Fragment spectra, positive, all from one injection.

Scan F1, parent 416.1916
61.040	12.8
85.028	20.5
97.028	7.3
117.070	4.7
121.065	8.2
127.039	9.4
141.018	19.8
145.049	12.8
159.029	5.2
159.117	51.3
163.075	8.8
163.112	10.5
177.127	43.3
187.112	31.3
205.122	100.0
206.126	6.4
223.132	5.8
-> Ion C19H30NO9+, likely [M+NH4]+ of C19H26O9; structure open. Estimated probability 0.93. RT 4.0 min.
Peaks:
- 223.132 C13H19O3+
- 205.122 C13H17O2+
- 187.112 C13H15O+
- 177.127 C12H17O+
- 163.112 C11H15O+
- 163.075 C10H11O2+
- 159.117 C12H15+
- 159.029 C6H7O5+
- 145.049 C6H9O4+
- 141.018 C6H5O4+
- 127.039 C6H7O3+
- 121.065 C8H9O+
- 117.070 C9H9+
- 97.028 C5H5O2+
- 85.028 C4H5O2+

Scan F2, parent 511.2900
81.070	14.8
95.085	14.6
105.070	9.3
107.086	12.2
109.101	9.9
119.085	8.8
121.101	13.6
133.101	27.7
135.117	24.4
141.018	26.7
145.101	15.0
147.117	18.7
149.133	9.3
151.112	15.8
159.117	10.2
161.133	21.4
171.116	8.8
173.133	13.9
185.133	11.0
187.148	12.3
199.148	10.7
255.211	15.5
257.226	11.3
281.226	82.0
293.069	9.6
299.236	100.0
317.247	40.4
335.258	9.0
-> Ion C27H43O9+, likely [M+H]+ of C27H42O9; structure open. Class: Steroids and steroid derivatives. Estimated probability 0.94. RT 4.0 min.
Peaks:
- 335.258 C21H35O3+
- 317.247 C21H33O2+
- 299.236 C21H31O+
- 281.226 C21H29+
- 257.226 C19H29+
- 255.211 C19H27+
- 199.148 C15H19+
- 187.148 C14H19+
- 185.133 C14H17+
- 173.133 C13H17+
- 171.116 C13H15+
- 161.133 C12H17+
- 159.117 C12H15+
- 151.112 C10H15O+
- 149.133 C11H17+
- 147.117 C11H15+
- 145.101 C11H13+
- 141.018 C6H5O4+
- 135.117 C10H15+
- 133.101 C10H13+
- 121.101 C9H13+
- 119.085 C9H11+
- 109.101 C8H13+
- 107.086 C8H11+
- 105.070 C8H9+
- 95.085 C7H11+
- 81.070 C6H9+

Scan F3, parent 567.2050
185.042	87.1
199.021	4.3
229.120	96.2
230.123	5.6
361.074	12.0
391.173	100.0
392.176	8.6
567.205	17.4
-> Ion C25H36NaO13+, likely [M+Na]+ of C25H36O13; structure open. Estimated probability 0.99. RT 4.1 min.
Peaks:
- 567.205 precursor
- 391.173 C19H28NaO7+
- 361.074 C12H18NaO11+
- 229.120 C13H18NaO2+
- 199.021 C6H8NaO6+
- 185.042 C6H10NaO5+

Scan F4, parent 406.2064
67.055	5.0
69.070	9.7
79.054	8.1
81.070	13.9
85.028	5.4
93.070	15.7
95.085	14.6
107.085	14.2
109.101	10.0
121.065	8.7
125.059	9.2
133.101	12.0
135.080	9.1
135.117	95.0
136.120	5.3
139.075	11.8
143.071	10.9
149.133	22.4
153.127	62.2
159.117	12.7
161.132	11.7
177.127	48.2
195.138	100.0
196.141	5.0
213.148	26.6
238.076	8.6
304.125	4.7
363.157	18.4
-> Ion C18H32NO9+, likely [M+NH4]+ of C18H28O9; structure open. Estimated probability 0.98. RT 4.1 min.
Peaks:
- 213.148 C12H21O3+
- 195.138 C12H19O2+
- 177.127 C12H17O+
- 161.132 C12H17+
- 159.117 C12H15+
- 153.127 C10H17O+
- 149.133 C11H17+
- 143.071 C7H11O3+
- 139.075 C8H11O2+
- 135.117 C10H15+
- 135.080 C9H11O+
- 133.101 C10H13+
- 125.059 C7H9O2+
- 121.065 C8H9O+
- 109.101 C8H13+
- 107.085 C8H11+
- 95.085 C7H11+
- 93.070 C7H9+
- 85.028 C4H5O2+
- 81.070 C6H9+
- 79.054 C6H7+
- 69.070 C5H9+
- 67.055 C5H7+

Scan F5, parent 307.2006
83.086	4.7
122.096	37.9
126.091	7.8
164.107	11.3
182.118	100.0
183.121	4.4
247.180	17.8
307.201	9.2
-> Tentative composition C17H27N2O3+. Estimated probability 0.51. RT 4.1 min.
Peaks:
- 307.201 precursor
- 247.180 C15H23N2O+ loss of C2H4O2
- 182.118 C10H16NO2+
- 164.107 C10H14NO+
- 126.091 C7H12NO+
- 122.096 C8H12N+
- 83.086 C6H11+

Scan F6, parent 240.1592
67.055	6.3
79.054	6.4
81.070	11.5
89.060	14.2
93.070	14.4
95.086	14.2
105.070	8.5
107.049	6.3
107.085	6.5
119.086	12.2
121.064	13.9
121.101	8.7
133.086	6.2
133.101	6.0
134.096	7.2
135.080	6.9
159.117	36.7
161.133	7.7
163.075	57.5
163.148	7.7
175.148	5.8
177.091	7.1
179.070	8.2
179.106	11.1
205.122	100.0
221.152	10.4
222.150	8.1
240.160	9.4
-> The ion is C13H22NO3+. Estimated probability 1.00. RT 4.1 min.
Peaks:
- 240.160 precursor
- 222.150 C13H20NO2+ loss of H2O
- 205.122 C13H17O2+ loss of H2O + NH3
- 179.106 C11H15O2+ loss of C2H7NO
- 177.091 C11H13O2+ loss of C2H9NO
- 163.148 C12H19+ loss of CH3NO3
- 163.075 C10H11O2+ loss of C3H11NO
- 161.133 C12H17+ loss of CH5NO3
- 159.117 C12H15+ loss of CH7NO3
- 135.080 C9H11O+
- 133.101 C10H13+
- 121.101 C9H13+
- 121.064 C8H9O+
- 119.086 C9H11+
- 107.085 C8H11+
- 107.049 C7H7O+
- 105.070 C8H9+
- 95.086 C7H11+
- 93.070 C7H9+
- 81.070 C6H9+
- 79.054 C6H7+
- 67.055 C5H7+

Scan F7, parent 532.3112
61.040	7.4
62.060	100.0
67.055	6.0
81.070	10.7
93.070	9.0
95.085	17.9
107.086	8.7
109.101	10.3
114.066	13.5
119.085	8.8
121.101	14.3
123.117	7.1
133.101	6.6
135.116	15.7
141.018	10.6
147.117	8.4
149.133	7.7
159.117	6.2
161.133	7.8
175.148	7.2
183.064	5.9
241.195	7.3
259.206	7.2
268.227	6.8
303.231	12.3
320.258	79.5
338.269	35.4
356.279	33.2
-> The ion is C26H46NO10+. Estimated probability 0.94. RT 4.1 min.
Peaks:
- 356.279 C20H38NO4+
- 338.269 C20H36NO3+
- 320.258 C20H34NO2+
- 303.231 C20H31O2+
- 268.227 C16H30NO2+
- 259.206 C18H27O+
- 241.195 C18H25+
- 183.064 C9H11O4+
- 175.148 C13H19+
- 161.133 C12H17+
- 159.117 C12H15+
- 149.133 C11H17+
- 147.117 C11H15+
- 141.018 C6H5O4+
- 135.116 C10H15+
- 133.101 C10H13+
- 123.117 C9H15+
- 121.101 C9H13+
- 119.085 C9H11+
- 109.101 C8H13+
- 107.086 C8H11+
- 95.085 C7H11+
- 93.070 C7H9+
- 81.070 C6H9+
- 67.055 C5H7+
- 62.060 C2H8NO+

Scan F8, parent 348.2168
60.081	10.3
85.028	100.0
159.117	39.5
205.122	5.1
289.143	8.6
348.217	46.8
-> The ion is C20H30NO4+. Class: Fatty Acyls. Estimated probability 1.00. RT 4.2 min.
Peaks:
- 348.217 precursor
- 289.143 C17H21O4+ loss of C3H9N
- 205.122 C13H17O2+
- 159.117 C12H15+
- 85.028 C4H5O2+
- 60.081 C3H10N+

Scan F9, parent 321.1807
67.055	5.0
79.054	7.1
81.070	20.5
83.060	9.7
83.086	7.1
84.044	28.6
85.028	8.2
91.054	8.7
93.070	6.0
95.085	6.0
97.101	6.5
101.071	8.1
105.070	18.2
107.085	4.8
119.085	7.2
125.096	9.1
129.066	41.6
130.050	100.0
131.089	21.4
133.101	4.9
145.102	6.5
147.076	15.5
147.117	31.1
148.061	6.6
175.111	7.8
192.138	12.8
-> Level 3: related to FA 10:3 amide of glutamine, with +C2H2 (+26.0157 Da). Formula C17H24N2O4, [M+H]+. The link is tentative. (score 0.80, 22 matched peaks). RT 4.2 min.
Peaks:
- 192.138 C12H18NO+
- 175.111 C12H15O+
- 147.117 C11H15+
- 147.076 C5H11N2O3+
- 145.102 C11H13+
- 133.101 C10H13+
- 130.050 C5H8NO3+
- 129.066 C5H9N2O2+
- 119.085 C9H11+
- 107.085 C8H11+
- 105.070 C8H9+
- 101.071 C4H9N2O+
- 95.085 C7H11+
- 93.070 C7H9+
- 91.054 C7H7+
- 84.044 C4H6NO+
- 83.060 C4H7N2+
- 81.070 C6H9+
- 79.054 C6H7+
- 67.055 C5H7+

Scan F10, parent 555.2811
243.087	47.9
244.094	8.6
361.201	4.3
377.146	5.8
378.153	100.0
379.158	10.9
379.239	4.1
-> Unassigned. RT 4.2 min.

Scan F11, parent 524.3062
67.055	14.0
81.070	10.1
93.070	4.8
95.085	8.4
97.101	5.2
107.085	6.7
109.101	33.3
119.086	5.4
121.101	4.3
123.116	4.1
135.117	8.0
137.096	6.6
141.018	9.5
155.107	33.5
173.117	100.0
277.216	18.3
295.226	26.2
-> Ion C24H46NO11+, likely [M+NH4]+ of C24H42O11; structure open. Class: Fatty Acyls. Estimated probability 0.98. RT 4.2 min.
Peaks:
- 295.226 C18H31O3+
- 277.216 C18H29O2+
- 173.117 C9H17O3+
- 155.107 C9H15O2+
- 141.018 C6H5O4+
- 137.096 C9H13O+
- 135.117 C10H15+
- 123.116 C9H15+
- 121.101 C9H13+
- 119.086 C9H11+
- 109.101 C8H13+
- 107.085 C8H11+
- 97.101 C7H13+
- 95.085 C7H11+
- 93.070 C7H9+
- 81.070 C6H9+
- 67.055 C5H7+

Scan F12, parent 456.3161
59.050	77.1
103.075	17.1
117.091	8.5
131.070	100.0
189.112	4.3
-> Ion C21H46NO9+, likely [M+NH4]+ of C21H42O9; structure open. Estimated probability 0.99. RT 4.2 min.
Chance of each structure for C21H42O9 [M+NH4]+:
- CC(O)COC(C)COC(C)COC(C)COC(C)COC(C)COC(C)C(=O)O (in silico), p=0.15
- CC(O)COC(C)COC(C)COC(C)COC(C)COC(C)COCCC(=O)O, p=0.05
- none of these, p=0.80
Peaks:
- 189.112 C9H17O4+
- 131.070 C6H11O3+
- 117.091 C6H13O2+
- 103.075 C5H11O2+
- 59.050 C3H7O+

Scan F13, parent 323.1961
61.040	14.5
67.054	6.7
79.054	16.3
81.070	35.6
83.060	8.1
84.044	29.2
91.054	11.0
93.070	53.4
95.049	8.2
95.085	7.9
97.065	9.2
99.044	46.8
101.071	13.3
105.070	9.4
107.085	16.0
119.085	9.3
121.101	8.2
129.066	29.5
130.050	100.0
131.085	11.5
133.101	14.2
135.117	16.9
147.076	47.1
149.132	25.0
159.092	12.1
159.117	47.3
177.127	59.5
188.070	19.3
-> Level 3: related to FA 11:2 amide of glutamine, with +C (+12.0000 Da). Ion C17H27N2O4+, neutral C17H26N2O4. The scaffold is a hypothesis. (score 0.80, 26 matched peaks). RT 4.2 min.
Peaks:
- 177.127 C12H17O+
- 159.117 C12H15+
- 149.132 C11H17+
- 147.076 C5H11N2O3+
- 135.117 C10H15+
- 133.101 C10H13+
- 131.085 C10H11+
- 130.050 C5H8NO3+
- 129.066 C5H9N2O2+
- 121.101 C9H13+
- 119.085 C9H11+
- 107.085 C8H11+
- 105.070 C8H9+
- 101.071 C4H9N2O+
- 97.065 C6H9O+
- 95.085 C7H11+
- 93.070 C7H9+
- 91.054 C7H7+
- 84.044 C4H6NO+
- 83.060 C4H7N2+
- 81.070 C6H9+
- 79.054 C6H7+

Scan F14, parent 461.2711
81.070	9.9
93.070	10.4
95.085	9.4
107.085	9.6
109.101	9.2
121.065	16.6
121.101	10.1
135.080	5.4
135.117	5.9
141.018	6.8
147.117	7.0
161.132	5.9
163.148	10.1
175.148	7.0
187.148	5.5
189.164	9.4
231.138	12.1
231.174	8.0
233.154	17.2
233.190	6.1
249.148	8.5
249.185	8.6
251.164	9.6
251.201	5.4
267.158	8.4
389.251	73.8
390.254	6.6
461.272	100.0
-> Ion C21H42NaO9+, likely [M+Na]+ of C21H42O9; structure open. Another ion of the same compound would help confirm this. Estimated probability 0.93. RT 4.2 min.
Peaks:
- 461.272 precursor
- 389.251 C18H38NaO7+ loss of C3H4O2
- 267.158 C13H24NaO4+
- 251.201 C16H27O2+
- 251.164 C15H23O3+
- 249.185 C16H25O2+
- 249.148 C15H21O3+
- 233.190 C16H25O+
- 233.154 C15H21O2+
- 231.174 C16H23O+
- 231.138 C15H19O2+
- 189.164 C14H21+
- 187.148 C14H19+
- 175.148 C13H19+
- 163.148 C12H19+
- 161.132 C12H17+
- 147.117 C11H15+
- 141.018 C6H5O4+
- 135.117 C10H15+
- 135.080 C9H11O+
- 121.101 C9H13+
- 121.065 C8H9O+
- 109.101 C8H13+
- 107.085 C8H11+
- 95.085 C7H11+
- 93.070 C7H9+
- 81.070 C6H9+

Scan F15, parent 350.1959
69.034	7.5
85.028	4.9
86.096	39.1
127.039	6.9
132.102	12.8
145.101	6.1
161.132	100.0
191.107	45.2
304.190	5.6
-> The ion is C19H28NO5+. Estimated probability 0.95. RT 4.3 min.
Peaks:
- 304.190 C18H26NO3+ loss of CH2O2
- 191.107 C12H15O2+
- 161.132 C12H17+
- 145.101 C11H13+
- 132.102 C6H14NO2+
- 127.039 C6H7O3+
- 86.096 C5H12N+
- 85.028 C4H5O2+
- 69.034 C4H5O+

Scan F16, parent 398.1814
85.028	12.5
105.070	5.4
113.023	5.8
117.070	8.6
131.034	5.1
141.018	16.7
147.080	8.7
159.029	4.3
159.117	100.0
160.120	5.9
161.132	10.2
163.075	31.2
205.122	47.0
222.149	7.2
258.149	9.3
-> Ion C19H28NO8+, likely [M+NH4]+ of C19H24O8; structure open. Class: Organooxygen compounds. Estimated probability 0.99. RT 4.3 min.
Peaks:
- 258.149 C16H20NO2+
- 222.149 C13H20NO2+
- 205.122 C13H17O2+
- 163.075 C10H11O2+
- 161.132 C12H17+
- 159.117 C12H15+
- 159.029 C6H7O5+
- 147.080 C10H11O+
- 141.018 C6H5O4+
- 131.034 C5H7O4+
- 117.070 C9H9+
- 113.023 C5H5O3+
- 105.070 C8H9+
- 85.028 C4H5O2+

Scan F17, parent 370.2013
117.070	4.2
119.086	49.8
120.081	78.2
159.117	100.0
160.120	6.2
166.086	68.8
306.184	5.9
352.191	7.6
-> The ion is C22H28NO4+. Class: Carboxylic acids and derivatives. Estimated probability 1.00. RT 4.3 min.
Peaks:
- 352.191 C22H26NO3+ loss of H2O
- 306.184 C21H24NO+ loss of CH2O2 + H2O
- 166.086 C9H12NO2+
- 159.117 C12H15+
- 120.081 C8H10N+
- 119.086 C9H11+
- 117.070 C9H9+

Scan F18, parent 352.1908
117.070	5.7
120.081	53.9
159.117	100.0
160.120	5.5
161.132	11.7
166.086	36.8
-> The ion is C22H26NO3+. Class: Carboxylic acids and derivatives. Estimated probability 0.90. RT 4.3 min.
Peaks:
- 166.086 C9H12NO2+
- 161.132 C12H17+
- 159.117 C12H15+
- 120.081 C8H10N+
- 117.070 C9H9+

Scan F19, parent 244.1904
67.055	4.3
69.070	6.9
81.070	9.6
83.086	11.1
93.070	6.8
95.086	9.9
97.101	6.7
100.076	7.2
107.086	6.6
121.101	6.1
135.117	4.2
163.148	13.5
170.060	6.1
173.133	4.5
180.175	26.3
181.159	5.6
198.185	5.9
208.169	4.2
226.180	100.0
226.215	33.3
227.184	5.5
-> Ion C13H26NO3+, likely [M+H]+ of C13H25NO3; structure open. Class: Fatty Acyls. Estimated probability 0.96. RT 4.4 min.
Chance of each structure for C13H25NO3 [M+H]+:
- 13-amino-13-oxotridecanoic acid, NC(=O)CCCCCCCCCCCC(=O)O (in silico), p=0.21
- none of these, p=0.79
Peaks:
- 226.180 C13H24NO2+ loss of H2O
- 208.169 C13H22NO+ loss of 2 H2O
- 198.185 C12H24NO+ loss of CH2O2
- 181.159 C12H21O+ loss of CH5NO2
- 180.175 C12H22N+ loss of CH2O2 + H2O
- 173.133 C13H17+ loss of H9NO3
- 163.148 C12H19+ loss of CH7NO3
- 135.117 C10H15+
- 121.101 C9H13+
- 107.086 C8H11+
- 100.076 C5H10NO+
- 97.101 C7H13+
- 95.086 C7H11+
- 93.070 C7H9+
- 83.086 C6H11+
- 81.070 C6H9+
- 69.070 C5H9+
- 67.055 C5H7+

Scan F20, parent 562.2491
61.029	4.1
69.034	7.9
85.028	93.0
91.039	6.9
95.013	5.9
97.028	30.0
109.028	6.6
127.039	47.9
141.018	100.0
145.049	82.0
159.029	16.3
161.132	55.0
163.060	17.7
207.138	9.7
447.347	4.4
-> Ion C25H40NO13+, likely [M+NH4]+ of C25H36O13; structure open. Class: Organooxygen compounds. Estimated probability 0.99. RT 4.4 min.
Peaks:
- 207.138 C13H19O2+
- 163.060 C6H11O5+
- 161.132 C12H17+
- 159.029 C6H7O5+
- 145.049 C6H9O4+
- 141.018 C6H5O4+
- 127.039 C6H7O3+
- 109.028 C6H5O2+
- 97.028 C5H5O2+
- 95.013 C5H3O2+
- 91.039 C3H7O3+
- 85.028 C4H5O2+
- 69.034 C4H5O+
- 61.029 C2H5O2+

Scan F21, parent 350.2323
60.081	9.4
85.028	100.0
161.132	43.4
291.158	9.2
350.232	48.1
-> The ion is C20H32NO4+. Class: Fatty Acyls. Estimated probability 1.00. RT 4.4 min.
Peaks:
- 350.232 precursor
- 291.158 C17H23O4+ loss of C3H9N
- 161.132 C12H17+
- 85.028 C4H5O2+
- 60.081 C3H10N+

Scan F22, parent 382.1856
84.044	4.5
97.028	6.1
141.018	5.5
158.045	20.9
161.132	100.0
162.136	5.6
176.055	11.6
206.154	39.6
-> Ion C19H28NO7+, likely [M+H]+ of C19H27NO7; structure open. Estimated probability 0.99. RT 4.4 min.
Peaks:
- 206.154 C13H20NO+
- 176.055 C6H10NO5+
- 161.132 C12H17+
- 158.045 C6H8NO4+
- 141.018 C6H5O4+
- 97.028 C5H5O2+
- 84.044 C4H6NO+

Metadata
Organism: Homo sapiens
Acquired on: Q Exactive
Preparation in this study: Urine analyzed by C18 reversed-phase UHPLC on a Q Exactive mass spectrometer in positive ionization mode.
Study design: Urine metabolomics of children and adolescents comparing healthy participants with those with type 1 diabetes. Untargeted LC-MS/MS profiling of urine samples, with solvent blanks, washes and standard mixes as controls.
Material: urine
Clinical group: healthy
Method: C18 RP-UHPLC positive mode, Q Exactive
Project: SEED Grants - - Urine
Tags: GNPS, Urine, SEED Grants, Metabolomics
Accession: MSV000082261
